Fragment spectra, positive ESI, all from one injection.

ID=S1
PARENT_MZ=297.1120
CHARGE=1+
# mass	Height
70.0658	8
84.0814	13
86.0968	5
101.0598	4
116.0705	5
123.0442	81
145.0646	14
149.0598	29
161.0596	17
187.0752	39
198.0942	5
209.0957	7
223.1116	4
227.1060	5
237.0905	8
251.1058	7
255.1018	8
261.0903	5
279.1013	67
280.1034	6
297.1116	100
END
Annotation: Level 4: C18H17O4+. Eluted at 2.7 min.
Peak assignments: m/z 101.0598 C5H9O2+ loss of C13H8O2; m/z 123.0442 C7H7O2+ loss of C11H10O2; m/z 145.0646 C10H9O+ loss of C8H8O3; m/z 149.0598 C9H9O2+ loss of C9H8O2; m/z 161.0596 C10H9O2+ loss of C8H8O2; m/z 187.0752 C12H11O2+ loss of C6H6O2; m/z 209.0957 C15H13O+ loss of C3H4O3; m/z 223.1116 C16H15O+ loss of C2H2O3; m/z 227.1060 C15H15O2+ loss of C3H2O2; m/z 237.0905 C16H13O2+ loss of C2H4O2; m/z 255.1018 C16H15O3+ loss of C2H2O; m/z 261.0903 C18H13O2+ loss of 2 H2O; m/z 279.1013 C18H15O3+ loss of H2O; m/z 297.1116 precursor

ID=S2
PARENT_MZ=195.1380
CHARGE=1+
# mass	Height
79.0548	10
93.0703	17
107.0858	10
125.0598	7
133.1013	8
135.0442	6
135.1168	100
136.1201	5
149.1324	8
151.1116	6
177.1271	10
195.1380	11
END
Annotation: Composition C12H19O2+; not identified further. Eluted at 2.7 min.
Peak assignments: m/z 79.0548 C6H7+ loss of C6H12O2; m/z 93.0703 C7H9+ loss of C5H10O2; m/z 107.0858 C8H11+ loss of C4H8O2; m/z 125.0598 C7H9O2+ loss of C5H10; m/z 133.1013 C10H13+ loss of C2H6O2; m/z 135.1168 C10H15+ loss of C2H4O2; m/z 149.1324 C11H17+ loss of CH2O2; m/z 151.1116 C10H15O+ loss of C2H4O; m/z 177.1271 C12H17O+ loss of H2O; m/z 195.1380 precursor

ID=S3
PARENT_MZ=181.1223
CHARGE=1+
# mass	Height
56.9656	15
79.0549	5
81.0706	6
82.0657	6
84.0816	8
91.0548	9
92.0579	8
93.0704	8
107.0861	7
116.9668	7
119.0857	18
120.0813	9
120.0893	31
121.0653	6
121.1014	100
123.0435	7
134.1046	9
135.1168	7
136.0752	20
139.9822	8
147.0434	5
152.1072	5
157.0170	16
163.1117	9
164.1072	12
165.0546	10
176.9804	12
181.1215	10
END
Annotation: Composition C11H17O2+; not identified further. Eluted at 2.7 min.
Structure candidates for C11H16O2 [M+H]+, most likely first: Dihydroactinidiolide, CC1(C)CCCC2(C)OC(=O)C=C12 26%; methyl 2-(6,6-dimethylcyclohexa-1,3-dien-1-yl)acetate, COC(=O)CC1=CC=CCC1(C)C 13%; COC(=O)C1C=CC(C)(C)C=CC1 (in silico) 3%; none of these 58%
Peak assignments: m/z 79.0549 C6H7+ loss of C5H10O2; m/z 81.0706 C6H9+ loss of C5H8O2; m/z 91.0548 C7H7+ loss of C4H10O2; m/z 93.0704 C7H9+ loss of C4H8O2; m/z 107.0861 C8H11+ loss of C3H6O2; m/z 119.0857 C9H11+ loss of C2H6O2; m/z 121.0653 C8H9O+ loss of C3H8O; m/z 121.1014 C9H13+ loss of C2H4O2; m/z 123.0435 C7H7O2+ loss of C4H10; m/z 135.1168 C10H15+ loss of CH2O2; m/z 163.1117 C11H15O+ loss of H2O; m/z 181.1215 precursor

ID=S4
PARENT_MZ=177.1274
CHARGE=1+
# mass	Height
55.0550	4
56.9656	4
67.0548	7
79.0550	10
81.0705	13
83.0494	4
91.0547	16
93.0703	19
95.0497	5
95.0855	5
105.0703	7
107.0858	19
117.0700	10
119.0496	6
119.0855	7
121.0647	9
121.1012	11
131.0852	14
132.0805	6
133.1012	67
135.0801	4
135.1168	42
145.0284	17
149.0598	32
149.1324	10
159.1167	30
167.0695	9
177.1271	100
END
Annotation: Composition C12H17O+; not identified further. Eluted at 2.7 min.
Peak assignments: m/z 55.0550 C4H7+ loss of C8H10O; m/z 67.0548 C5H7+ loss of C7H10O; m/z 79.0550 C6H7+ loss of C6H10O; m/z 81.0705 C6H9+ loss of C6H8O; m/z 83.0494 C5H7O+ loss of C7H10; m/z 91.0547 C7H7+ loss of C5H10O; m/z 93.0703 C7H9+ loss of C5H8O; m/z 95.0497 C6H7O+ loss of C6H10; m/z 95.0855 C7H11+ loss of C5H6O; m/z 105.0703 C8H9+ loss of C4H8O; m/z 107.0858 C8H11+ loss of C4H6O; m/z 117.0700 C9H9+ loss of C3H8O; m/z 119.0496 C8H7O+ loss of C4H10; m/z 119.0855 C9H11+ loss of C3H6O; m/z 121.0647 C8H9O+ loss of C4H8; m/z 121.1012 C9H13+ loss of C3H4O; m/z 131.0852 C10H11+ loss of C2H6O; m/z 133.1012 C10H13+ loss of C2H4O; m/z 135.0801 C9H11O+ loss of C3H6; m/z 135.1168 C10H15+ loss of C2H2O; m/z 149.1324 C11H17+ loss of CO; m/z 159.1167 C12H15+ loss of H2O; m/z 177.1271 precursor

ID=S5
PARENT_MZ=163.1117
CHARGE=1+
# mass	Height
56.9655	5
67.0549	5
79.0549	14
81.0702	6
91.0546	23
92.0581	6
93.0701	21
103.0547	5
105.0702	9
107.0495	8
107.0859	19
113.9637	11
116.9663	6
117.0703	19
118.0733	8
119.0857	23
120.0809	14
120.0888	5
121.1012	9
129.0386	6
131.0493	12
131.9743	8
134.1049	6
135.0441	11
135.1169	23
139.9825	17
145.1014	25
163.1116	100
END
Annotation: Formula only (level 4): ion C11H15O+; adduct uncertain. Eluted at 2.7 min.
Peak assignments: m/z 67.0549 C5H7+ loss of C6H8O; m/z 79.0549 C6H7+ loss of C5H8O; m/z 81.0702 C6H9+ loss of C5H6O; m/z 91.0546 C7H7+ loss of C4H8O; m/z 93.0701 C7H9+ loss of C4H6O; m/z 103.0547 C8H7+ loss of C3H8O; m/z 105.0702 C8H9+ loss of C3H6O; m/z 107.0495 C7H7O+ loss of C4H8; m/z 107.0859 C8H11+ loss of C3H4O; m/z 117.0703 C9H9+ loss of C2H6O; m/z 119.0857 C9H11+ loss of C2H4O; m/z 121.1012 C9H13+ loss of C2H2O; m/z 135.1169 C10H15+ loss of CO; m/z 145.1014 C11H13+ loss of H2O; m/z 163.1116 precursor

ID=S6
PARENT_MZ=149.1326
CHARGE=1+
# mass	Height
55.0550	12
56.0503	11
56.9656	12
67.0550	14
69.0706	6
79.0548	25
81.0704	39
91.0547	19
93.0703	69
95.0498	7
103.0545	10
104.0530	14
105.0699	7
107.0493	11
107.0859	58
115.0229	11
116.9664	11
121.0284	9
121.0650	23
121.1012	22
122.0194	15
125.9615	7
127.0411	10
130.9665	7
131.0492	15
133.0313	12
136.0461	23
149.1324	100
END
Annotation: Composition C11H17+; not identified further. Eluted at 2.7 min.
Peak assignments: m/z 55.0550 C4H7+ loss of C7H10; m/z 67.0550 C5H7+ loss of C6H10; m/z 69.0706 C5H9+ loss of C6H8; m/z 79.0548 C6H7+ loss of C5H10; m/z 81.0704 C6H9+ loss of C5H8; m/z 91.0547 C7H7+ loss of C4H10; m/z 93.0703 C7H9+ loss of C4H8; m/z 105.0699 C8H9+ loss of C3H8; m/z 107.0859 C8H11+ loss of C3H6; m/z 121.1012 C9H13+ loss of C2H4; m/z 149.1324 precursor

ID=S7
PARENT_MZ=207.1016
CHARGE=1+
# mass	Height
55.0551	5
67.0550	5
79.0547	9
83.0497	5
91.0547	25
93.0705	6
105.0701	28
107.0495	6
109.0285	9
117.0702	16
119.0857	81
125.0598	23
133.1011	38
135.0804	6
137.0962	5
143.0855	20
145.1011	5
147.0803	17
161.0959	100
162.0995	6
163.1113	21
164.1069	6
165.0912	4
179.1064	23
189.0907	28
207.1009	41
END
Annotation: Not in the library, but it fragments like 2-Methyl-3-methoxy-4-phenylbutyric acid (COC(Cc1ccccc1)C(C)C(=O)O) offset by -2.0157 = -H2. (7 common, 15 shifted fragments) Formula C12H14O3, [M+H]+. The formula is firmer than the structure. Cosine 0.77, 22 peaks. Eluted at 2.7 min.
Peak assignments: m/z 67.0550 C5H7+ loss of C7H8O3; m/z 79.0547 C6H7+ loss of C6H8O3; m/z 83.0497 C5H7O+ loss of C7H8O2; m/z 91.0547 C7H7+ loss of C5H8O3; m/z 93.0705 C7H9+ loss of C5H6O3; m/z 105.0701 C8H9+ loss of C4H6O3; m/z 107.0495 C7H7O+ loss of C5H8O2; m/z 117.0702 C9H9+ loss of C3H6O3; m/z 119.0857 C9H11+ loss of C3H4O3; m/z 133.1011 C10H13+ loss of C2H2O3; m/z 143.0855 C11H11+ loss of CH2O2 + H2O; m/z 145.1011 C11H13+ loss of CH2O3; m/z 147.0803 C10H11O+ loss of C2H4O2; m/z 161.0959 C11H13O+ loss of CH2O2; m/z 163.1113 C11H15O+ loss of CO2; m/z 165.0912 C10H13O2+ loss of C2H2O; m/z 179.1064 C11H15O2+ loss of CO; m/z 189.0907 C12H13O2+ loss of H2O; m/z 207.1009 precursor

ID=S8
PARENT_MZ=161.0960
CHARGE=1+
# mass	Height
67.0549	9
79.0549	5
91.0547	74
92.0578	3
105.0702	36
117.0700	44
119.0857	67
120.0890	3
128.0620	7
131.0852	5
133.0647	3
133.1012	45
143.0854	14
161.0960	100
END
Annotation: Composition C11H13O+; not identified further. May be an in-source fragment of S7. Eluted at 2.7 min.
Peak assignments: m/z 67.0549 C5H7+ loss of C6H6O; m/z 79.0549 C6H7+ loss of C5H6O; m/z 91.0547 C7H7+ loss of C4H6O; m/z 105.0702 C8H9+ loss of C3H4O; m/z 117.0700 C9H9+ loss of C2H4O; m/z 119.0857 C9H11+ loss of C2H2O; m/z 131.0852 C10H11+ loss of CH2O; m/z 133.0647 C9H9O+ loss of C2H4; m/z 133.1012 C10H13+ loss of CO; m/z 143.0854 C11H11+ loss of H2O; m/z 161.0960 precursor

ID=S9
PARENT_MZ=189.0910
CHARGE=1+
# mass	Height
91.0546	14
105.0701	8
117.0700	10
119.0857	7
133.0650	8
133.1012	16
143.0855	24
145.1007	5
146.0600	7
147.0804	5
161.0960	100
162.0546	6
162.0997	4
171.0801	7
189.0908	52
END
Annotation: Composition C12H13O2+; not identified further. Eluted at 2.7 min.
Structure candidates for C12H14O3 [M+H-H2O]+, most likely first: 7-(5-oxocyclopenten-1-yl)hept-5-ynoic acid, O=C(O)CCCC#CCC1=CCCC1=O 7%; 9-butylidene-8,10-dioxatricyclo[4.3.1.01,6]dec-4-en-7-one, CCCC=C1OC(=O)C23C=CCCC12O3 3%; none of these 90%
Peak assignments: m/z 91.0546 C7H7+ loss of C5H6O2; m/z 105.0701 C8H9+ loss of C4H4O2; m/z 117.0700 C9H9+ loss of C3H4O2; m/z 119.0857 C9H11+ loss of C3H2O2; m/z 133.0650 C9H9O+ loss of C3H4O; m/z 133.1012 C10H13+ loss of C2O2; m/z 143.0855 C11H11+ loss of CH2O2; m/z 145.1007 C11H13+ loss of CO2; m/z 147.0804 C10H11O+ loss of C2H2O; m/z 161.0960 C11H13O+ loss of CO; m/z 171.0801 C12H11O+ loss of H2O; m/z 189.0908 precursor

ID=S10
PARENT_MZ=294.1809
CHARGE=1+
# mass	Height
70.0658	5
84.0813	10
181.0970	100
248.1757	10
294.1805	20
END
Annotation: Tentative composition C15H24N3O3+. Class: Carboxylic acids and derivatives. Eluted at 2.7 min.
Peak assignments: m/z 70.0658 C4H8N+; m/z 84.0813 C5H10N+; m/z 181.0970 C9H13N2O2+ loss of C6H11NO; m/z 248.1757 C14H22N3O+ loss of CH2O2; m/z 294.1805 precursor

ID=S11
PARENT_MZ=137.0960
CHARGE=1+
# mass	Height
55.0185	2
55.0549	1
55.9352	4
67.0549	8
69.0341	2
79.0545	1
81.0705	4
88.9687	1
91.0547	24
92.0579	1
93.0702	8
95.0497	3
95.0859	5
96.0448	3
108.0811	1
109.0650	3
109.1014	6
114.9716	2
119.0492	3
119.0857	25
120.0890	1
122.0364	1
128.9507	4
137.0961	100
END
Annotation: Composition C9H13O+; not identified further. Eluted at 2.7 min.
Peak assignments: m/z 55.0185 C3H3O+ loss of C6H10; m/z 55.0549 C4H7+ loss of C5H6O; m/z 67.0549 C5H7+ loss of C4H6O; m/z 69.0341 C4H5O+ loss of C5H8; m/z 79.0545 C6H7+ loss of C3H6O; m/z 81.0705 C6H9+ loss of C3H4O; m/z 91.0547 C7H7+ loss of C2H6O; m/z 93.0702 C7H9+ loss of C2H4O; m/z 95.0497 C6H7O+ loss of C3H6; m/z 95.0859 C7H11+ loss of C2H2O; m/z 109.0650 C7H9O+ loss of C2H4; m/z 109.1014 C8H13+ loss of CO; m/z 119.0857 C9H11+ loss of H2O; m/z 137.0961 precursor

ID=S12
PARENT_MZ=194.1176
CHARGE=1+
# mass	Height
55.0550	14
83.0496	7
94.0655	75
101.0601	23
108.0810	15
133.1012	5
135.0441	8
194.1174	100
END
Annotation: Composition C11H16NO2+; not identified further. Eluted at 2.7 min.
Structure candidates for C11H16NO2 [M]+, most likely first: 5-(2-methylpyridin-1-ium-1-yl)pentanoic acid, Cc1cccc[n+]1CCCCC(=O)O 30%; 5-(4-methylpyridin-1-ium-1-yl)pentanoic acid, Cc1cc[n+](CCCCC(=O)O)cc1 22%; Cc1ccc[n+](CCCCC(=O)O)c1 (in silico) 4%; none of these 44%
Peak assignments: m/z 55.0550 C4H7+ loss of C7H9NO2; m/z 83.0496 C5H7O+ loss of C6H9NO; m/z 94.0655 C6H8N+ loss of C5H8O2; m/z 101.0601 C5H9O2+ loss of C6H7N; m/z 108.0810 C7H10N+ loss of C4H6O2; m/z 133.1012 C10H13+ loss of CH3NO2; m/z 135.0441 C8H7O2+ loss of C3H9N; m/z 194.1174 precursor

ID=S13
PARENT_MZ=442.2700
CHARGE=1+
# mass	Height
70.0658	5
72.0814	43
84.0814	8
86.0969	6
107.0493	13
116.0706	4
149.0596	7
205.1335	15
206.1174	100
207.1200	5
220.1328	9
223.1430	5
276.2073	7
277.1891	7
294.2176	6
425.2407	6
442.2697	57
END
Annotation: Likely formula C25H35N3O4 ([M+H]+, ion C25H36N3O4+). Class: Phenols. Eluted at 2.8 min.
Structure candidates for C25H35N3O4 [M+H]+, most likely first: NCCCCN(CCCNC(=O)CCc1ccc(O)cc1)C(=O)CCc1ccc(O)cc1 (in silico) 17%; O=C(CCc1ccc(O)cc1)NCCCCNCCCNC(=O)CCc1ccc(O)cc1 (in silico) 3%; none of these 80%
Peak assignments: m/z 70.0658 C4H8N+; m/z 72.0814 C4H10N+; m/z 84.0814 C5H10N+; m/z 86.0969 C5H12N+; m/z 107.0493 C7H7O+; m/z 116.0706 C5H10NO2+; m/z 149.0596 C9H9O2+; m/z 205.1335 C12H17N2O+; m/z 206.1174 C12H16NO2+; m/z 220.1328 C13H18NO2+; m/z 276.2073 C16H26N3O+ loss of C9H10O3; m/z 294.2176 C16H28N3O2+ loss of C9H8O2; m/z 442.2697 precursor

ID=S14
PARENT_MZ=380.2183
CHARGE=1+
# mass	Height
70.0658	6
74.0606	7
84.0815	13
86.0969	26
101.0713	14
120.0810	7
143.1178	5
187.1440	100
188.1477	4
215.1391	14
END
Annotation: Likely formula C19H29N3O5 ([M+H]+, ion C19H30N3O5+). Class: Polypeptides. Eluted at 2.8 min.
Structure candidates for C19H29N3O5 [M+H]+, most likely first: Thr-Ile-Phe, CCC(C)C(NC(=O)C(N)C(C)O)C(=O)NC(Cc1ccccc1)C(=O)O 44%; Thr-Leu-Phe, CC(C)CC(NC(=O)C(N)C(C)O)C(=O)NC(Cc1ccccc1)C(=O)O 7%; none of these 49%
Peak assignments: m/z 70.0658 C4H8N+; m/z 74.0606 C3H8NO+; m/z 84.0815 C5H10N+; m/z 86.0969 C5H12N+; m/z 101.0713 C4H9N2O+; m/z 120.0810 C8H10N+; m/z 143.1178 C7H15N2O+; m/z 187.1440 C9H19N2O2+ loss of C10H11NO3; m/z 215.1391 C10H19N2O3+ loss of C9H11NO2

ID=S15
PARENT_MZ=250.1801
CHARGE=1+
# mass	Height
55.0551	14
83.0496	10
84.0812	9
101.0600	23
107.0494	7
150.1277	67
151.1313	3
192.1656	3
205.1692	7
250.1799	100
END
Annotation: Composition C15H24NO2+; not identified further. Eluted at 2.9 min.
Peak assignments: m/z 55.0551 C4H7+ loss of C11H17NO2; m/z 83.0496 C5H7O+ loss of C10H17NO; m/z 84.0812 C5H10N+ loss of C10H14O2; m/z 101.0600 C5H9O2+ loss of C10H15N; m/z 107.0494 C7H7O+ loss of C8H17NO; m/z 150.1277 C10H16N+ loss of C5H8O2; m/z 250.1799 precursor

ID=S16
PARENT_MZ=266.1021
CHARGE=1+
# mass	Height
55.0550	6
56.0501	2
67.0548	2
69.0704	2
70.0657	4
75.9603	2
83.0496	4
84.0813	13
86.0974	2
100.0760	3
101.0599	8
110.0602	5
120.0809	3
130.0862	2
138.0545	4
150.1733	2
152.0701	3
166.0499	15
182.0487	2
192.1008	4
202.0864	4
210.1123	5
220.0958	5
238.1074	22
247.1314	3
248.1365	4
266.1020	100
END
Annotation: Composition C13H16NO5+; not identified further. Eluted at 2.9 min.
Peak assignments: m/z 55.0550 C4H7+; m/z 56.0501 C3H6N+; m/z 67.0548 C5H7+ loss of C8H9NO5; m/z 69.0704 C5H9+ loss of C8H7NO5; m/z 70.0657 C4H8N+ loss of C9H8O5; m/z 83.0496 C5H7O+ loss of C8H9NO4; m/z 84.0813 C5H10N+ loss of C8H6O5; m/z 86.0974 C5H12N+ loss of C8H4O5; m/z 100.0760 C5H10NO+ loss of C8H6O4; m/z 101.0599 C5H9O2+ loss of C8H7NO3; m/z 110.0602 C6H8NO+ loss of C7H8O4; m/z 120.0809 C8H10N+ loss of C5H6O5; m/z 130.0862 C6H12NO2+ loss of C7H4O3; m/z 138.0545 C7H8NO2+ loss of C6H8O3; m/z 152.0701 C8H10NO2+ loss of C5H6O3; m/z 166.0499 C8H8NO3+ loss of C5H8O2; m/z 202.0864 C12H12NO2+ loss of CH2O2 + H2O; m/z 210.1123 C11H16NO3+ loss of C2O2; m/z 238.1074 C12H16NO4+ loss of CO; m/z 266.1020 precursor

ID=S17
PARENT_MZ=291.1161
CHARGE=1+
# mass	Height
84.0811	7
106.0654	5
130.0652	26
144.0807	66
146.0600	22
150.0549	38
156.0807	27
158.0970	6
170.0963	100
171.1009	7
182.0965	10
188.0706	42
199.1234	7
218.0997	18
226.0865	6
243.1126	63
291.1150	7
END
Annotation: Likely formula C15H18N2O2S ([M+H]+, ion C15H19N2O2S+). Eluted at 2.9 min.
Structure candidates for C15H18N2O2S [M+H]+, most likely first: CSCCC1NC(C(=O)O)Cc2c1[nH]c1ccccc21 (in silico) 19%; none of these 81%
Peak assignments: m/z 84.0811 C5H10N+; m/z 106.0654 C7H8N+ loss of C8H11NO2S; m/z 130.0652 C9H8N+ loss of C6H11NO2S; m/z 144.0807 C10H10N+ loss of C5H9NO2S; m/z 146.0600 C9H8NO+ loss of C6H11NOS; m/z 150.0549 C8H8NO2+ loss of C7H11NS; m/z 156.0807 C11H10N+ loss of C4H9NO2S; m/z 158.0970 C11H12N+ loss of C4H7NO2S; m/z 170.0963 C12H12N+ loss of C3H7NO2S; m/z 182.0965 C13H12N+ loss of C2H7NO2S; m/z 188.0706 C11H10NO2+ loss of C4H9NS; m/z 199.1234 C13H15N2+ loss of C2H4O2S; m/z 218.0997 C13H16NS+ loss of C2H3NO2; m/z 226.0865 C14H12NO2+ loss of CH7NS; m/z 243.1126 C14H15N2O2+ loss of CH4S; m/z 291.1150 precursor

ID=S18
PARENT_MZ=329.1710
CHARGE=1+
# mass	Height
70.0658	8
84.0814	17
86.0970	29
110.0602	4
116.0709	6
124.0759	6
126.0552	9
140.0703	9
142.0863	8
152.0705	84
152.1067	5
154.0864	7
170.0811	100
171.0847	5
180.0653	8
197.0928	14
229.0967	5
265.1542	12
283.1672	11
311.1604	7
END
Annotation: Likely formula C15H24N2O6 ([M+H]+, ion C15H25N2O6+). Class: Carboxylic acids and derivatives. Eluted at 2.9 min.
Peak assignments: m/z 70.0658 C4H8N+; m/z 84.0814 C5H10N+; m/z 86.0970 C5H12N+; m/z 110.0602 C6H8NO+; m/z 116.0709 C5H10NO2+; m/z 124.0759 C7H10NO+; m/z 126.0552 C6H8NO2+; m/z 140.0703 C7H10NO2+ loss of C8H15NO4; m/z 142.0863 C7H12NO2+ loss of C8H13NO4; m/z 152.0705 C8H10NO2+ loss of C7H15NO4; m/z 152.1067 C9H14NO+ loss of C6H11NO5; m/z 154.0864 C8H12NO2+ loss of C7H13NO4; m/z 170.0811 C8H12NO3+ loss of C7H13NO3; m/z 180.0653 C9H10NO3+ loss of C6H15NO3; m/z 197.0928 C9H13N2O3+ loss of C6H12O3; m/z 229.0967 C13H13N2O2+ loss of C2H12O4; m/z 265.1542 C14H21N2O3+ loss of CH2O2 + H2O; m/z 311.1604 C15H23N2O5+ loss of H2O

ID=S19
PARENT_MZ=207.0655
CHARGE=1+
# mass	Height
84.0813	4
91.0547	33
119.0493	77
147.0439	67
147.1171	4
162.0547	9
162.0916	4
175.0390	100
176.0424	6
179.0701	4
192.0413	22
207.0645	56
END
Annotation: [M+H-H2O]+ of Sinapic acid (C11H12O5); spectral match. COc1cc(C=CC(=O)O)cc(OC)c1O. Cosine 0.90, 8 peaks. Eluted at 2.9 min.
Peak assignments: m/z 91.0547 C7H7+ benzyl/tropylium; m/z 119.0493 C8H7O+ loss of C3H4O3; m/z 147.0439 C9H7O2+ coumaroyl acylium; m/z 175.0390 C10H7O3+ loss of CH4O; m/z 179.0701 C10H11O3+ loss of CO; m/z 192.0413 C10H8O4+•; m/z 207.0645 precursor

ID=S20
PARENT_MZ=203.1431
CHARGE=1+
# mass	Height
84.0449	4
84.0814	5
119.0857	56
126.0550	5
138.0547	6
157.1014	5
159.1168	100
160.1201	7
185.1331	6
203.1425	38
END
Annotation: Composition C14H19O+; not identified further. Eluted at 3.0 min.
Peak assignments: m/z 119.0857 C9H11+ loss of C5H8O; m/z 157.1014 C12H13+ loss of C2H6O; m/z 159.1168 C12H15+ loss of C2H4O; m/z 185.1331 C14H17+ loss of H2O; m/z 203.1425 precursor

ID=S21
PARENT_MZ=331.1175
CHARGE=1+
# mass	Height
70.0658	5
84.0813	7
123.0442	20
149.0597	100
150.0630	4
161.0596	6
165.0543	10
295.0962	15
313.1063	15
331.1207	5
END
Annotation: Likely formula C18H18O6 ([M+H]+, ion C18H19O6+). Class: Furanoid lignans. Eluted at 3.0 min.
Structure candidates for C18H18O6 [M+H]+, most likely first: 3,4-bis[(3,4-dihydroxyphenyl)methyl]oxolan-2-one, O=C1OCC(Cc2ccc(O)c(O)c2)C1Cc1ccc(O)c(O)c1 13%; O=C1OCC(Cc2cc(O)cc(O)c2)C1Cc1cc(O)cc(O)c1 (in silico) 6%; none of these 81%
Peak assignments: m/z 123.0442 C7H7O2+; m/z 149.0597 C9H9O2+ loss of C9H10O4; m/z 161.0596 C10H9O2+ loss of C8H10O4; m/z 165.0543 C9H9O3+ loss of C9H10O3; m/z 295.0962 C18H15O4+ loss of 2 H2O; m/z 313.1063 C18H17O5+ loss of H2O; m/z 331.1207 precursor

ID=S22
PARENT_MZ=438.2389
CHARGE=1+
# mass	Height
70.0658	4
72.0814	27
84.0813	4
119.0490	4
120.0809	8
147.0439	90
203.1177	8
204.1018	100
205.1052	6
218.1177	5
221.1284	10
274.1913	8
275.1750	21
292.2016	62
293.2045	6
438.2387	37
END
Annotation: Level 3: C25H31N3O4 | [M+H]+ | Dicoumaroyl Spermidine or isomer | C(CCCNCCCNC(=O)C=Cc1ccc(O)cc1)NC(=O)C=Cc1ccc(O)cc1. Eluted at 3.0 min.
Peak assignments: m/z 72.0814 C4H10N+; m/z 119.0490 C8H7O+; m/z 147.0439 C9H7O2+; m/z 203.1177 C12H15N2O+; m/z 204.1018 C12H14NO2+; m/z 221.1284 C12H17N2O2+; m/z 274.1913 C16H24N3O+ loss of C9H8O3; m/z 275.1750 C16H23N2O2+ loss of C9H9NO2; m/z 292.2016 C16H26N3O2+ loss of C9H6O2; m/z 438.2387 precursor

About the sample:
Organism or sample type: Rattus norvegicus
MS platform: Q Exactive
Study design: Male Sprague Dawley rats were fed a control diet or a prebiotic diet (galactooligosaccharides and polydextrose) and fecal and plasma metabolomes were profiled by untargeted LC-MS/MS. Some animals were also subjected to sleep deprivation or social defeat stress. Samples were taken over several time points, alongside environmental samples, blanks and standards.
Preparation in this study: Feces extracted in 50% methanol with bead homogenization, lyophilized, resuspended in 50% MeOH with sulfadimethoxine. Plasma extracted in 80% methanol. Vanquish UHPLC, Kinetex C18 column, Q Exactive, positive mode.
Material: feces
Extract: methanol-water methanol-water (1:1)
Time: time point 1
Strain: Sprague Dawley
Treatment: control diet
Latitude and longitude as deposited: 42.06 N, 87.67 W
Method: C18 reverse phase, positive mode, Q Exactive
Dataset: ONR Primary - Stool and Plasma
Accession: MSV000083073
